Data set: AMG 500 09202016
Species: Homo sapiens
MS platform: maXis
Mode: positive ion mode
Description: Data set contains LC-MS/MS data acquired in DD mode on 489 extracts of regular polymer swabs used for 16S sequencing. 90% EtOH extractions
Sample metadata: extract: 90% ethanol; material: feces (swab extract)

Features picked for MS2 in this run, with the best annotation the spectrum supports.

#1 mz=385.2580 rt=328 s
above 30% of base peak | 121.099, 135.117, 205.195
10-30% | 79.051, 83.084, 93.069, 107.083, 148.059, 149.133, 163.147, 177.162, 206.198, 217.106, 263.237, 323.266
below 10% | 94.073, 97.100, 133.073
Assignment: Peaks explained: 205.195 C15H25+, 163.147 C12H19+, 135.117 C10H15+. Composition C21H37O6+; not identified further. (p = 0.94)

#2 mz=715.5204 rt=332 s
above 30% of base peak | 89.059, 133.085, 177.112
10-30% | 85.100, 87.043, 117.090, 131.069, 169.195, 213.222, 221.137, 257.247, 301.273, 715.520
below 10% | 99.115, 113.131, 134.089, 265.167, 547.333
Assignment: Likely formula C36H74O13 ([M+H]+, ion C36H75O13+). (p = 0.94).
Candidates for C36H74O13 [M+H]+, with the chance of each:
  0.30 CCCCCCCCCCCCOCCOCCOCCOCCOCCOCCOCCOCCOCCOCCOCCOCCO
  0.70 none of these

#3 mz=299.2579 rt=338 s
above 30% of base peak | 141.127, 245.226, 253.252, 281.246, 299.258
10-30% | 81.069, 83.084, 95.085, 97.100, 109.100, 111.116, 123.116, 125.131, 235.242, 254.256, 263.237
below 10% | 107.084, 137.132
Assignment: Composition C18H35O3+; not identified further. Class: Fatty Acyls. (p = 1.00)

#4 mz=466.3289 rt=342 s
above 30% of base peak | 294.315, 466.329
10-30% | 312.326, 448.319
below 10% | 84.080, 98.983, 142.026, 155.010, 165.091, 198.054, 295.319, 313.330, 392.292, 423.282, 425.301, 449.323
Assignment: Assigned ions: 312.326 C20H42NO+, 294.315 C20H40N+. Likely formula C23H48NO6P ([M+H]+, ion C23H49NO6P+). Class: Glycerophospholipids. (p = 0.96)

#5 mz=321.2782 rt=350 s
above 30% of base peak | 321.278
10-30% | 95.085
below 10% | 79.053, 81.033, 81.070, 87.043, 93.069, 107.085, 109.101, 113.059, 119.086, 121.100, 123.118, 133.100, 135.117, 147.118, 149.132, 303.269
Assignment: Fragment formulas: 121.100 C9H13+, 113.059 C6H9O2+, 109.101 C8H13+, 95.085 C7H11+, 87.043 C4H7O2+, 81.070 C6H9+. Composition C21H37O2+; not identified further. (p = 1.00)

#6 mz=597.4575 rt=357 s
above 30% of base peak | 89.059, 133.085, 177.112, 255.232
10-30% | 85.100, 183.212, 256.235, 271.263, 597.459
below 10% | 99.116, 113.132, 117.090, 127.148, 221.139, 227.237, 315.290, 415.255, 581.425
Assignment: Likely formula C31H64O10 ([M+H]+, ion C31H65O10+). Class: Organooxygen compounds. (p = 0.91).
Candidates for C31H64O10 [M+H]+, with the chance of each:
  0.19 CCCCCCCCCCCCCOCCOCCOCCOCCOCCOCCOCCOCCOCCO
  0.05 CC(C)CCCCCCCCCCOCCOCCOCCOCCOCCOCCOCCOCCOCCO
  0.04 CCCCCCCCCCC(C)COCCOCCOCCOCCOCCOCCOCCOCCOCCO
  0.72 none of these

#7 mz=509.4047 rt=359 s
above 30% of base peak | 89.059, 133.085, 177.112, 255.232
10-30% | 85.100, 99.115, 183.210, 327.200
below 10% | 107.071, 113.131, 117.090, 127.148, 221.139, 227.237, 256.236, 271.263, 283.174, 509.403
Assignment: Peaks explained: 327.200 C14H31O8+, 255.232 C16H31O2+. Likely formula C27H56O8 ([M+H]+, ion C27H57O8+). (p = 0.94).
Candidates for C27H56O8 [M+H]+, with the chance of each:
  0.20 CCCCCCCCCCCCCOCCOCCOCCOCCOCCOCCOCCO
  0.05 CC(C)CCCCCCCCCCOCCOCCOCCOCCOCCOCCOCCO
  0.75 none of these

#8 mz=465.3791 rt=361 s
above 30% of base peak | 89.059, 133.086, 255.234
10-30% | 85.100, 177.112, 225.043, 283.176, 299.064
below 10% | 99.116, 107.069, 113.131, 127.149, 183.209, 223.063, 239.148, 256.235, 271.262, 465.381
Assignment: Peaks explained: 183.209 C13H27+, 99.116 C7H15+, 85.100 C6H13+. Likely formula C25H52O7 ([M+H]+, ion C25H53O7+). Class: Organooxygen compounds. (p = 0.97).
Candidates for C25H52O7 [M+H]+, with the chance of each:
  0.26 CCCCCCCCCCCCCOCCOCCOCCOCCOCCOCCO
  0.04 CC(C)CCCCCCCCCCOCCOCCOCCOCCOCCOCCO
  0.70 none of these

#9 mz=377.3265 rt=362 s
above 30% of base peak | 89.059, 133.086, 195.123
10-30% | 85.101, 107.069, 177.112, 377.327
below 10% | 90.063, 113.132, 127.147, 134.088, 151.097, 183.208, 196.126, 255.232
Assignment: Peaks explained: 151.097 C6H15O4+, 127.147 C9H19+, 113.132 C8H17+, 107.069 C4H11O3+, 85.101 C6H13+. Likely formula C21H44O5 ([M+H]+, ion C21H45O5+). (p = 0.99).
Candidates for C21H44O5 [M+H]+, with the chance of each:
  0.43 2-[2-[2-(2-tridecoxyethoxy)ethoxy]ethoxy]ethanol, CCCCCCCCCCCCCOCCOCCOCCOCCO
  0.05 2-[2-[2-[2-(11-methyldodecoxy)ethoxy]ethoxy]ethoxy]ethanol, CC(C)CCCCCCCCCCOCCOCCOCCOCCO
  0.52 none of these

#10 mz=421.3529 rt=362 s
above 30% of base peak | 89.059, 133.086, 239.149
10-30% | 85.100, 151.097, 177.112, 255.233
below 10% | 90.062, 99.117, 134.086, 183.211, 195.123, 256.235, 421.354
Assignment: Likely formula C23H48O6 ([M+H]+, ion C23H49O6+). Class: Organooxygen compounds. (p = 0.94).
Candidates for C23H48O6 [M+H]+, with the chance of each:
  0.30 2-[2-[2-[2-(2-tridecoxyethoxy)ethoxy]ethoxy]ethoxy]ethanol, CCCCCCCCCCCCCOCCOCCOCCOCCOCCO
  0.70 none of these

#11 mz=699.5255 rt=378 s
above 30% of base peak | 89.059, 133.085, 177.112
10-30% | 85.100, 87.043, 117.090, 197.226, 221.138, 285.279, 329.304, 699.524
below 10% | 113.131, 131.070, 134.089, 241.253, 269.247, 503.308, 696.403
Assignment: Likely formula C36H74O12 ([M+H]+, ion C36H75O12+). Class: Organooxygen compounds. (p = 0.95).
Candidates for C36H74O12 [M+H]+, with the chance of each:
  0.47 CCCCCCCCCCCCCCOCCOCCOCCOCCOCCOCCOCCOCCOCCOCCOCCO
  0.53 none of these

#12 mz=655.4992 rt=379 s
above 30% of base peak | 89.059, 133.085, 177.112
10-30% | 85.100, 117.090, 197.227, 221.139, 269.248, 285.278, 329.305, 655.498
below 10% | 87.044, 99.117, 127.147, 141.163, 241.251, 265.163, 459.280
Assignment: Likely formula C34H70O11 ([M+H]+, ion C34H71O11+). Class: Organooxygen compounds. (p = 0.96).
Candidates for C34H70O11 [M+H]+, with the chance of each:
  0.47 CCCCCCCCCCCCCCOCCOCCOCCOCCOCCOCCOCCOCCOCCOCCO
  0.53 none of these

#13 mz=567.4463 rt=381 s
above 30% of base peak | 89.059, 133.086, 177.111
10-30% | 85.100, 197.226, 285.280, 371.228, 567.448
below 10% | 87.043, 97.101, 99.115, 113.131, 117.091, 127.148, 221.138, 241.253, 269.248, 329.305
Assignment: Fragments: 177.111 C8H17O4+, 133.086 C6H13O3+, 89.059 C4H9O2+, 85.100 C6H13+. Likely formula C30H62O9 ([M+H]+, ion C30H63O9+). Class: Organooxygen compounds. (p = 0.96).
Candidates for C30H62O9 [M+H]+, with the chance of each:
  0.49 CCCCCCCCCCCCCCOCCOCCOCCOCCOCCOCCOCCOCCO
  0.51 none of these

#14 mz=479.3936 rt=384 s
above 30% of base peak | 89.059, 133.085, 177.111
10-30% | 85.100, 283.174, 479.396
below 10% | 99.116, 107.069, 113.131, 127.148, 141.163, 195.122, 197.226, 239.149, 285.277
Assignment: Peaks explained: 285.277 C18H37O2+, 283.174 C12H27O7+, 85.100 C6H13+. Likely formula C26H54O7 ([M+H]+, ion C26H55O7+). Class: Organooxygen compounds. (p = 0.99).
Candidates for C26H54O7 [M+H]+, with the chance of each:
  0.47 3,6,9,12,15,18-Hexaoxadotriacontan-1-ol, CCCCCCCCCCCCCCOCCOCCOCCOCCOCCOCCO
  0.53 none of these

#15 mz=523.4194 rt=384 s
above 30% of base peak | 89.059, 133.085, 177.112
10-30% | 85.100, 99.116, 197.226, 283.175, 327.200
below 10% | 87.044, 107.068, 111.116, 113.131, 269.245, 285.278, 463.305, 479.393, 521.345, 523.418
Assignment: Likely formula C28H58O8 ([M+H]+, ion C28H59O8+). (p = 0.94).
Candidates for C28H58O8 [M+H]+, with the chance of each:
  0.45 CCCCCCCCCCCCCCOCCOCCOCCOCCOCCOCCOCCO
  0.55 none of these

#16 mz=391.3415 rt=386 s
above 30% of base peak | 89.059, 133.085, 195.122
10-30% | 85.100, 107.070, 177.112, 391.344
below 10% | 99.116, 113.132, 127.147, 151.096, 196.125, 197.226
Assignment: Likely formula C22H46O5 ([M+H]+, ion C22H47O5+). Class: Organooxygen compounds. (p = 0.99).
Candidates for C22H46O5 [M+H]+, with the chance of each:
  0.48 2-[2-[2-(2-tetradecoxyethoxy)ethoxy]ethoxy]ethanol, CCCCCCCCCCCCCCOCCOCCOCCOCCO
  0.52 none of these

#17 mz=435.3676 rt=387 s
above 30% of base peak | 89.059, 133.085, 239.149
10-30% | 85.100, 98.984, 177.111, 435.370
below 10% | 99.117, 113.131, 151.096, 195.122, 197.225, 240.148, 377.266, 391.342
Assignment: Likely formula C24H50O6 ([M+H]+, ion C24H51O6+). Class: Organooxygen compounds. (p = 0.98).
Candidates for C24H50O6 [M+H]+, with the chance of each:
  0.47 CCCCCCCCCCCCCCOCCOCCOCCOCCOCCO
  0.53 none of these

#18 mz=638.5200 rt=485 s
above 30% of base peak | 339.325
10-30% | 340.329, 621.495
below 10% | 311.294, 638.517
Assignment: Likely formula C34H68O9 ([M+NH4]+, ion C34H72NO9+). (p = 0.95).
Candidates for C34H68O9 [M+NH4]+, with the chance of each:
  0.18 CCCCCCCCCCCCCCCCCCCC(=O)OCCOCCOCCOCCOCCOCCOCCO (in silico)
  0.07 CCCCCCCCC=CCCCCCCCCOCCOCCOCCOCCOCCOCCOCCOCCO
  0.75 none of these

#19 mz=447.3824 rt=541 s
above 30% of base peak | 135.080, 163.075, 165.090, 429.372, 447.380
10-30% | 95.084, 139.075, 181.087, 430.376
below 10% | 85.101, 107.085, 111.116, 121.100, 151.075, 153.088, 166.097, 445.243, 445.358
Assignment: Fragments: 429.372 C29H49O2+, 165.090 C10H13O2+, 135.080 C9H11O+. Composition C29H51O3+; not identified further. Class: Prenol lipids. (p = 1.00)

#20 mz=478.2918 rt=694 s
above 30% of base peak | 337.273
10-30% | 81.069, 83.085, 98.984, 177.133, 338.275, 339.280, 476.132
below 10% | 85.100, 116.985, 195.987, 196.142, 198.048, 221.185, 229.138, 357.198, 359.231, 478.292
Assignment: Fragments: 337.273 C21H37O3+, 98.984 H4O4P+, 83.085 C6H11+, 81.069 C6H9+. [M+H]+ of LPE 18:2, C23H44NO7P (rule-based lipid annotation).

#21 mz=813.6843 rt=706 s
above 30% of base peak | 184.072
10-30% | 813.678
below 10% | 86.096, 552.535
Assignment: Main product ions: 552.535 C35H70NO3+, 184.072 C5H15NO4P+. sphingomyelin; SM 42:2;O2; C47H93N2O6P; [M+H]+. Only the total of carbons and double bonds is known.
